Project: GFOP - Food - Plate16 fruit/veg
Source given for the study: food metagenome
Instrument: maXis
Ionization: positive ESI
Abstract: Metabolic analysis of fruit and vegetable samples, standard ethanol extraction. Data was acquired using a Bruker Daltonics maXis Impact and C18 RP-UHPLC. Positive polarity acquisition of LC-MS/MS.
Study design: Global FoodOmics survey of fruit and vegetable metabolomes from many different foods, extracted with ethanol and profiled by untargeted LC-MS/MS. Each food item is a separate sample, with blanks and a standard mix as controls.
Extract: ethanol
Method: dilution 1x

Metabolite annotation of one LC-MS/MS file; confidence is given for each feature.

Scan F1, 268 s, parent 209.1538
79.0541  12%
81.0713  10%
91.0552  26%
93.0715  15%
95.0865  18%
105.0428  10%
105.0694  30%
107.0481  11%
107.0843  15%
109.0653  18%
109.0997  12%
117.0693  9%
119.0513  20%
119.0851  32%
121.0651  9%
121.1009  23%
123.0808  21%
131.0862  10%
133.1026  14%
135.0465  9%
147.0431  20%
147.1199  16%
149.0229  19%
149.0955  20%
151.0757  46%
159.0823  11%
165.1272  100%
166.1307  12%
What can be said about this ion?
Ion formula C13H21O2+; adduct and structure open. (p = 1.00).
Fragment ions: 165.1272 C11H17O+ loss of C2H4O; 151.0757 C9H11O2+ loss of C4H10; 149.0955 C10H13O+ loss of C3H8O; 131.0862 C10H11+ loss of C3H10O2; 123.0808 C8H11O+ loss of C5H10O; 121.1009 C9H13+ loss of C4H8O2; 121.0651 C8H9O+ loss of C5H12O; 119.0851 C9H11+ loss of C4H10O2; 109.0653 C7H9O+; 105.0694 C8H9+; 95.0865 C7H11+; 91.0552 C7H7+; 79.0541 C6H7+

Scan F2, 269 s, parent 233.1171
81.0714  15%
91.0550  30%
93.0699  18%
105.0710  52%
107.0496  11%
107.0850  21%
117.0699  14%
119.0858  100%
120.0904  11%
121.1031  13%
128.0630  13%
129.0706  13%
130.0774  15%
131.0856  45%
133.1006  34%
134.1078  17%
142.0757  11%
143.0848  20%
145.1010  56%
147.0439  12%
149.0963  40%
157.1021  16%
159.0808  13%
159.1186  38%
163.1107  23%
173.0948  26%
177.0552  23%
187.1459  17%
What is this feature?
Ion formula C14H17O3+; adduct and structure open. (p = 1.00).
Fragment ions: 177.0552 C10H9O3+ loss of C4H8; 159.0808 C11H11O+ loss of C3H6O2; 157.1021 C12H13+ loss of C2H4O3; 149.0963 C10H13O+ loss of C4H4O2; 147.0439 C9H7O2+ loss of C5H10O; 145.1010 C11H13+ loss of C3H4O3; 143.0848 C11H11+ loss of C3H6O3; 133.1006 C10H13+; 131.0856 C10H11+; 130.0774 C10H10+•; 129.0706 C10H9+; 128.0630 C10H8+•; 119.0858 C9H11+; 117.0699 C9H9+; 107.0850 C8H11+; 107.0496 C7H7O+; 93.0699 C7H9+; 91.0550 C7H7+
Ranked candidates for C14H16O3 [M+H]+: fraxinellone, CC1=C2C(=O)OC(c3ccoc3)C2(C)CCC1 (0.28); not listed (0.72)

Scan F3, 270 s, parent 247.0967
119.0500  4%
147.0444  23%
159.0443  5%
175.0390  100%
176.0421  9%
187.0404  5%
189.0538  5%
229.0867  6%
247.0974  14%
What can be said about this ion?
Likely formula C14H14O4 ([M+H]+, ion C14H15O4+). (p = 0.99).
Fragment ions: 247.0974 C14H15O4+ precursor; 229.0867 C14H13O3+ loss of H2O; 189.0538 C11H9O3+ loss of C3H6O; 175.0390 C10H7O3+ loss of C4H8O; 159.0443 C10H7O2+ loss of C4H8O2; 147.0444 C9H7O2+; 119.0500 C8H7O+
Ranked candidates for C14H14O4 [M+H]+: CC1(C)Oc2ccc3ccc(=O)oc3c2CC1O (0.28); columbianetin, CC(C)(O)C1Cc2c(ccc3ccc(=O)oc23)O1 (0.14); CC1(CO)CCc2c(ccc3ccc(=O)oc23)O1 (0.11); CC(CO)C1Cc2c(ccc3ccc(=O)oc23)O1 (in silico) (0.08); CC1(C)OC1Cc1c(O)ccc2ccc(=O)oc12 (0.03); not listed (0.36)

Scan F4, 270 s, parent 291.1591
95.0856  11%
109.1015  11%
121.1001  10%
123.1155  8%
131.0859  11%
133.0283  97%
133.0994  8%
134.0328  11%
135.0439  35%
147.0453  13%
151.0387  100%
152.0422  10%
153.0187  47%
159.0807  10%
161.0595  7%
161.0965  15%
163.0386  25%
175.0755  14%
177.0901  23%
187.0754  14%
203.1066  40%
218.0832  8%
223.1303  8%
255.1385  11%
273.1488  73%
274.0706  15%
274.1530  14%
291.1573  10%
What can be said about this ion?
Ion formula C17H23O4+; adduct and structure open. (p = 0.99).
Fragment ions: 291.1573 C17H23O4+ precursor; 273.1488 C17H21O3+ loss of H2O; 255.1385 C17H19O2+ loss of 2 H2O; 203.1066 C13H15O2+ loss of C4H8O2; 187.0754 C12H11O2+; 177.0901 C11H13O2+; 175.0755 C11H11O2+; 163.0386 C9H7O3+; 161.0965 C11H13O+; 161.0595 C10H9O2+; 159.0807 C11H11O+; 153.0187 C7H5O4+; 151.0387 C8H7O3+; 135.0439 C8H7O2+; 133.0283 C8H5O2+; 131.0859 C10H11+; 109.1015 C8H13+; 95.0856 C7H11+
Ranked candidates for C17H22O4 [M+H]+: CC1CCC(O)C(C)(C)C12Cc1cc(C(=O)O)ccc1O2 (0.07); C=C(C)C(=O)CCC(C)CCc1cc(C(=O)O)ccc1O (in silico) (0.05); not listed (0.88)

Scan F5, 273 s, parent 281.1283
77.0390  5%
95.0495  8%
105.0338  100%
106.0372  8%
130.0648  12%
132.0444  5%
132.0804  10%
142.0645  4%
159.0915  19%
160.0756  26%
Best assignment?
Likely formula C17H16N2O2 ([M+H]+, ion C17H17N2O2+). (p = 0.97).
Fragment ions: 160.0756 C10H10NO+; 159.0915 C10H11N2+; 142.0645 C10H8N+; 132.0804 C9H10N+; 132.0444 C8H6NO+; 130.0648 C9H8N+; 105.0338 C7H5O+; 95.0495 C6H7O+; 77.0390 C6H5+
Ranked candidates for C17H16N2O2 [M+H]+: N-[2-(5-hydroxy-1H-indol-3-yl)ethyl]benzamide, O=C(NCCc1c[nH]c2ccc(O)cc12)c1ccccc1 (0.49); N-[2-(2-oxo-1,3-dihydroindol-3-yl)ethyl]benzamide, O=C(NCCC1C(=O)Nc2ccccc21)c1ccccc1 (0.06); not listed (0.45)

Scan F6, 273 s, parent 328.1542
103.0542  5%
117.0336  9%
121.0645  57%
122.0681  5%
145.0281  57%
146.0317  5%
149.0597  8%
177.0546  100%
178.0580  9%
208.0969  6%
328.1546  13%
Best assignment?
Ion formula C19H22NO4+; adduct and structure open. Class: Cinnamic acids and derivatives. (p = 1.00).
Fragment ions: 328.1546 C19H22NO4+ precursor; 208.0969 C11H14NO3+; 177.0546 C10H9O3+; 149.0597 C9H9O2+; 145.0281 C9H5O2+; 121.0645 C8H9O+; 117.0336 C8H5O+; 103.0542 C8H7+

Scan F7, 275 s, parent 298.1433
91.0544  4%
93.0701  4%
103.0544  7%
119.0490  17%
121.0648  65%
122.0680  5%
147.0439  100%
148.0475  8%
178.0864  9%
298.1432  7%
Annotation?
Ion formula C18H20NO3+; adduct and structure open. (p = 1.00).
Fragment ions: 298.1432 C18H20NO3+ precursor; 178.0864 C10H12NO2+; 147.0439 C9H7O2+; 121.0648 C8H9O+; 119.0490 C8H7O+; 103.0544 C8H7+; 93.0701 C7H9+; 91.0544 C7H7+

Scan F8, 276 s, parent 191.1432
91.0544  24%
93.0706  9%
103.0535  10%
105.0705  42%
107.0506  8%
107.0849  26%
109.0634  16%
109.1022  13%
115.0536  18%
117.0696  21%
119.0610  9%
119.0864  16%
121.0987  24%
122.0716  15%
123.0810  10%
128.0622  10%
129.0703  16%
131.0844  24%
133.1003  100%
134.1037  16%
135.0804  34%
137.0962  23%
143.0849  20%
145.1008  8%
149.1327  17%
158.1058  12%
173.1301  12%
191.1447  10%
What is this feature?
Ion formula C13H19O+; adduct and structure open. (p = 1.00).
Fragment ions: 191.1447 C13H19O+ precursor; 149.1327 C11H17+ loss of C2H2O; 145.1008 C11H13+ loss of C2H6O; 143.0849 C11H11+ loss of C2H8O; 137.0962 C9H13O+ loss of C4H6; 135.0804 C9H11O+ loss of C4H8; 133.1003 C10H13+ loss of C3H6O; 129.0703 C10H9+ loss of C3H10O; 123.0810 C8H11O+ loss of C5H8; 119.0864 C9H11+ loss of C4H8O; 117.0696 C9H9+ loss of C4H10O; 109.1022 C8H13+ loss of C5H6O; 107.0849 C8H11+ loss of C5H8O; 105.0705 C8H9+ loss of C5H10O; 103.0535 C8H7+ loss of C5H12O; 93.0706 C7H9+ loss of C6H10O; 91.0544 C7H7+

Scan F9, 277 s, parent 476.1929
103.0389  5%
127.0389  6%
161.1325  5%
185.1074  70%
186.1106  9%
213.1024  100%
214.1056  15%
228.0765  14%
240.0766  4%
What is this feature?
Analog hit: Scequinadoline I | CC(C)C1(O)NC(=O)C(CC2(O)c3ccccc3N3C(=O)C(C)(C)NC32)n2c1nc1ccccc1c2=O | [M+H]+ | delta -28.0313 | -C2H4. So [M+H]+ of C25H25N5O5. Treat the relationship as a lead only.
Fragment ions: 240.0766 C13H10N3O2+; 228.0765 C12H10N3O2+; 213.1024 C13H13N2O+; 185.1074 C12H13N2+

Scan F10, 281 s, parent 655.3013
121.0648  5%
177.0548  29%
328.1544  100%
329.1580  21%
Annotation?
Ion formula C38H43N2O8+; adduct and structure open. (p = 0.99).
Fragment ions: 328.1544 C19H22NO4+; 177.0548 C10H9O3+; 121.0648 C8H9O+

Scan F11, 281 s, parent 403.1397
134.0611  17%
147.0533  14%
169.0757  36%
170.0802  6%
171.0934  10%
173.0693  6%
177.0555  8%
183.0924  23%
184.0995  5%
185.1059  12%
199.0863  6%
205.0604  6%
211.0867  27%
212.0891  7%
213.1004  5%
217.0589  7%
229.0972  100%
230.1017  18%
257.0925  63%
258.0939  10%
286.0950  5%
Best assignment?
Likely formula C22H18N4O4 ([M+H]+, ion C22H19N4O4+). (p = 0.97).
Fragment ions: 257.0925 C14H13N2O3+; 229.0972 C13H13N2O2+; 211.0867 C13H11N2O+; 205.0604 C10H9N2O3+; 199.0863 C12H11N2O+; 183.0924 C12H11N2+; 177.0555 C10H9O3+; 169.0757 C11H9N2+
Ranked candidates: Fumigatoside F, CC1NC2N(C1=O)c1ccccc1C2(O)CC(C(=O)O)n1cnc2ccccc2c1=O as [M+H-H2O]+ (0.09); Tryptoquivaline F, CC1NC2N(C1=O)c1ccccc1C21CC(n2cnc3ccccc3c2=O)C(=O)O1 as [M+H]+ (0.09); not listed (0.82)

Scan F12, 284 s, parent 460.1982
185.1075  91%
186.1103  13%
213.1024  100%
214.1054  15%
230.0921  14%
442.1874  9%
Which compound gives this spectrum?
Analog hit: Scequinadoline I | CC(C)C1(O)NC(=O)C(CC2(O)c3ccccc3N3C(=O)C(C)(C)NC32)n2c1nc1ccccc1c2=O | [M+H-H2O]+ | delta -26.0157 | -C2H2. Ion formula C25H26N5O4+.
Fragment ions: 442.1874 C25H24N5O3+ loss of H2O; 230.0921 C12H12N3O2+; 213.1024 C13H13N2O+; 185.1075 C12H13N2+

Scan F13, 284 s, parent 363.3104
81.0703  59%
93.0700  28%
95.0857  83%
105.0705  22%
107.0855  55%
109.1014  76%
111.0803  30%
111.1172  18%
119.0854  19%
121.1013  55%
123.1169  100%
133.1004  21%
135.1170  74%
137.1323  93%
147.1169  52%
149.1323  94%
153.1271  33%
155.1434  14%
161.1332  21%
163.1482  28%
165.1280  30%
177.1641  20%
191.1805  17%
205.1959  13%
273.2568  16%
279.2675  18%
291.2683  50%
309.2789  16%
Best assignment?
Tentative composition C20H43O5+. (p = 0.69).
Fragment ions: 309.2789 C20H37O2+ loss of 3 H2O; 291.2683 C20H35O+ loss of H8O4; 279.2675 C19H35O+ loss of CH8O4; 177.1641 C13H21+; 165.1280 C11H17O+; 163.1482 C12H19+; 161.1332 C12H17+; 155.1434 C10H19O+; 153.1271 C10H17O+; 149.1323 C11H17+; 147.1169 C11H15+; 137.1323 C10H17+; 135.1170 C10H15+; 133.1004 C10H13+; 123.1169 C9H15+; 121.1013 C9H13+; 119.0854 C9H11+; 111.1172 C8H15+; 111.0803 C7H11O+; 109.1014 C8H13+; 107.0855 C8H11+; 105.0705 C8H9+; 95.0857 C7H11+; 93.0700 C7H9+; 81.0703 C6H9+

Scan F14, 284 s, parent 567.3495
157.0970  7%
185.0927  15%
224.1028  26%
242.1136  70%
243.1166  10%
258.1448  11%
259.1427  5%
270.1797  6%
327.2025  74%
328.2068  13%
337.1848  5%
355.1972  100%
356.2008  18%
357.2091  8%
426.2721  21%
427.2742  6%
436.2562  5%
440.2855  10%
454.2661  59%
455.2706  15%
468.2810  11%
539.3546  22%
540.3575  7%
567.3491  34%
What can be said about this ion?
Likely formula C27H46N6O7 ([M+H]+, ion C27H47N6O7+). Class: Carboxylic acids and derivatives. (p = 1.00).
Fragment ions: 567.3491 C27H47N6O7+ precursor; 539.3546 C26H47N6O6+ loss of CO; 468.2810 C22H38N5O6+ loss of C5H9NO; 454.2661 C21H36N5O6+; 440.2855 C21H38N5O5+; 436.2562 C21H34N5O5+; 426.2721 C20H36N5O5+; 357.2091 C11H29N6O7+; 355.1972 C16H27N4O5+; 327.2025 C15H27N4O4+; 258.1448 C11H20N3O4+; 242.1136 C10H16N3O4+; 224.1028 C10H14N3O3+; 185.0927 C8H13N2O3+; 157.0970 C7H13N2O2+
Ranked candidates for C27H46N6O7 [M+H]+: Cyclo(glycylleucylvalylleucylprolylseryl), CC(C)CC1N=C(O)C(C(C)C)N=C(O)C(CC(C)C)N=C(O)CN=C(O)C(CO)N=C(O)C2CCCN2C1=O (0.09); CCC(C)C1NC(=O)CNC(=O)C(CO)NC(=O)C2CCCN2C(=O)C(C(C)CC)NC(=O)C(C(C)C)NC1=O (in silico) (0.06); not listed (0.85)

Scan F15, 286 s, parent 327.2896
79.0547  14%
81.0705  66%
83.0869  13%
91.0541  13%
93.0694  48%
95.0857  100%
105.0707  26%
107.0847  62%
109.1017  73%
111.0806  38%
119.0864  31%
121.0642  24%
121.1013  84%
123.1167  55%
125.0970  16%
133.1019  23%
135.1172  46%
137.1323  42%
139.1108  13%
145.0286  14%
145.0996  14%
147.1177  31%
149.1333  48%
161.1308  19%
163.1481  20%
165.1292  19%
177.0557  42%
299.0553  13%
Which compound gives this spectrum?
Ion formula C20H39O3+; adduct and structure open. (p = 0.99).
Fragment ions: 163.1481 C12H19+; 149.1333 C11H17+; 147.1177 C11H15+; 139.1108 C9H15O+; 137.1323 C10H17+; 135.1172 C10H15+; 133.1019 C10H13+; 125.0970 C8H13O+; 123.1167 C9H15+; 121.1013 C9H13+; 121.0642 C8H9O+; 119.0864 C9H11+; 111.0806 C7H11O+; 109.1017 C8H13+; 107.0847 C8H11+; 105.0707 C8H9+; 95.0857 C7H11+; 93.0694 C7H9+; 91.0541 C7H7+; 81.0705 C6H9+; 79.0547 C6H7+

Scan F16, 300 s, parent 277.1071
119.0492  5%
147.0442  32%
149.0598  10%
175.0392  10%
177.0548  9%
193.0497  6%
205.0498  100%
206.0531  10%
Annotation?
Likely formula C15H16O5 ([M+H]+, ion C15H17O5+). Class: Coumarins and derivatives. (p = 0.96).
Fragment ions: 205.0498 C11H9O4+ loss of C4H8O; 193.0497 C10H9O4+ loss of C5H8O; 177.0548 C10H9O3+; 175.0392 C10H7O3+; 149.0598 C9H9O2+; 147.0442 C9H7O2+; 119.0492 C8H7O+

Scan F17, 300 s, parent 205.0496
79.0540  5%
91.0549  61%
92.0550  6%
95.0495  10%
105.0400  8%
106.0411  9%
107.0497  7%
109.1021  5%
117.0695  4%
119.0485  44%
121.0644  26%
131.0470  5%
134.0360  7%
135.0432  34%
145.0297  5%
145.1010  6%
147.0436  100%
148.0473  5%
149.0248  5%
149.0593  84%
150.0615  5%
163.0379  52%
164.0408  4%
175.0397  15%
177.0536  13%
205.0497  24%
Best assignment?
Ion formula C11H9O4+; adduct and structure open. (p = 1.00).
Fragment ions: 205.0497 C11H9O4+ precursor; 175.0397 C10H7O3+ loss of CH2O; 149.0593 C9H9O2+ loss of C2O2; 147.0436 C9H7O2+ loss of C2H2O2; 135.0432 C8H7O2+ loss of C3H2O2; 121.0644 C8H9O+ loss of C3O3; 119.0485 C8H7O+ loss of C3H2O3; 117.0695 C9H9+ loss of C2O4; 107.0497 C7H7O+ loss of C4H2O3; 91.0549 C7H7+

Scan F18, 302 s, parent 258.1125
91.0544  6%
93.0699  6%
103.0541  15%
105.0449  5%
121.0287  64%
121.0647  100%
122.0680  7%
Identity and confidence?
Ion formula C15H16NO3+; adduct and structure open. (p = 1.00).
Fragment ions: 121.0647 C8H9O+; 121.0287 C7H5O2+; 103.0541 C8H7+; 93.0699 C7H9+; 91.0544 C7H7+

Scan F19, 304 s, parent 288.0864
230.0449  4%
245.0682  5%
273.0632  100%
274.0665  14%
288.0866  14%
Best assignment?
Likely formula C15H13NO5 ([M+H]+, ion C15H14NO5+). (p = 1.00).
Fragment ions: 288.0866 C15H14NO5+ precursor; 273.0632 C14H11NO5+•; 230.0449 C12H8NO4+ loss of C3H6O

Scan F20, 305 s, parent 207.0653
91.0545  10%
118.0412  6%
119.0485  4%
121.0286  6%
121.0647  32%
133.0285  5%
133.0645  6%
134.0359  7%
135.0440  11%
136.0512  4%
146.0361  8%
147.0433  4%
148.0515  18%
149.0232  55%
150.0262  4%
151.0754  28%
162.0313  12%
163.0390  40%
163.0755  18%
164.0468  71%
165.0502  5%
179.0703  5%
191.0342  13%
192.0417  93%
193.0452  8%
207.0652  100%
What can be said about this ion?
[M+H]+, C11H10O4, COc1cc(OC)c2ccc(=O)oc2c1, Citropten [level 2].
Fragment ions: 207.0652 C11H11O4+ precursor; 192.0417 C10H8O4+•; 191.0342 C10H7O4+ loss of CH4; 179.0703 C10H11O3+ loss of CO; 164.0468 C9H8O3+•; 163.0755 C10H11O2+ loss of CO2; 163.0390 C9H7O3+ loss of C2H4O; 162.0313 C9H6O3+•; 151.0754 C9H11O2+ loss of C2O2; 149.0232 C8H5O3+ loss of C3H6O; 148.0515 C9H8O2+•; 147.0433 C9H7O2+ loss of C2H4O2; 135.0440 C8H7O2+ loss of C3H4O2; 133.0645 C9H9O+ loss of C2H2O3; 133.0285 C8H5O2+ loss of C3H6O2; 121.0647 C8H9O+ loss of C3H2O3; 121.0286 C7H5O2+ loss of C4H6O2; 119.0485 C8H7O+ loss of C3H4O3

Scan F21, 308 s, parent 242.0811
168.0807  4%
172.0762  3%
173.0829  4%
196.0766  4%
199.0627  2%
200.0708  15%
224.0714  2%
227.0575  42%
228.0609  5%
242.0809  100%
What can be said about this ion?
Likely formula C14H11NO3 ([M+H]+, ion C14H12NO3+). (p = 1.00).
Fragment ions: 242.0809 C14H12NO3+ precursor; 227.0575 C13H9NO3+•; 224.0714 C14H10NO2+ loss of H2O; 200.0708 C12H10NO2+ loss of C2H2O; 196.0766 C13H10NO+ loss of CH2O2; 172.0762 C11H10NO+ loss of C3H2O2; 168.0807 C12H10N+ loss of C2H2O3
Ranked candidates for C14H11NO3 [M+H]+: 1,3-dihydroxy-N-methylacridone, Cn1c2ccccc2c(=O)c2c(O)cc(O)cc21 (0.49); 3,8-dihydroxy-5-methylphenanthridin-6-one, Cn1c(=O)c2cc(O)ccc2c2ccc(O)cc21 (0.06); 1,3-dihydroxy-8-methyl-10H-acridin-9-one, Cc1cccc2[nH]c3cc(O)cc(O)c3c(=O)c12 (0.05); not listed (0.40)

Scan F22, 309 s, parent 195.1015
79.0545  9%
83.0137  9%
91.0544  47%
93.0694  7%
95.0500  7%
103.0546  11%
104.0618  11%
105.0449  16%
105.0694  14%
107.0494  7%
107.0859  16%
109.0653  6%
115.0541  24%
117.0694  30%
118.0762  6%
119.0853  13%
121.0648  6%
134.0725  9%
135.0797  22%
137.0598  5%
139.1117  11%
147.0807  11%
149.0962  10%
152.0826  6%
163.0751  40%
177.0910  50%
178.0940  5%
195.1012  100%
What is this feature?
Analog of 6-hydroxy-8-methoxy-3-methyl-3,4-dihydroisocoumarin (COc1cc(O)cc2c1C(=O)OC(C)C2); mass difference -13.9793, +H2 -O. Ion C11H15O3+, neutral C11H14O3. Probably a carbonyl reduced to CH2; the site is not known. The formula is firmer than the structure.
Fragment ions: 195.1012 C11H15O3+ precursor; 177.0910 C11H13O2+ loss of H2O; 163.0751 C10H11O2+ loss of CH4O; 149.0962 C10H13O+ loss of CH2O2; 147.0807 C10H11O+ loss of CH4O2; 137.0598 C8H9O2+ loss of C3H6O; 135.0797 C9H11O+ loss of C2H4O2; 134.0725 C9H10O+•; 121.0648 C8H9O+ loss of C3H6O2; 119.0853 C9H11+ loss of C2H4O3; 117.0694 C9H9+ loss of C2H6O3; 115.0541 C9H7+ loss of C2H8O3; 109.0653 C7H9O+ loss of C4H6O2; 107.0859 C8H11+ loss of C3H4O3; 107.0494 C7H7O+ loss of C4H8O2; 105.0694 C8H9+ loss of C3H6O3; 104.0618 C8H8+•; 103.0546 C8H7+ loss of C3H8O3; 95.0500 C6H7O+; 93.0694 C7H9+; 91.0544 C7H7+; 79.0545 C6H7+
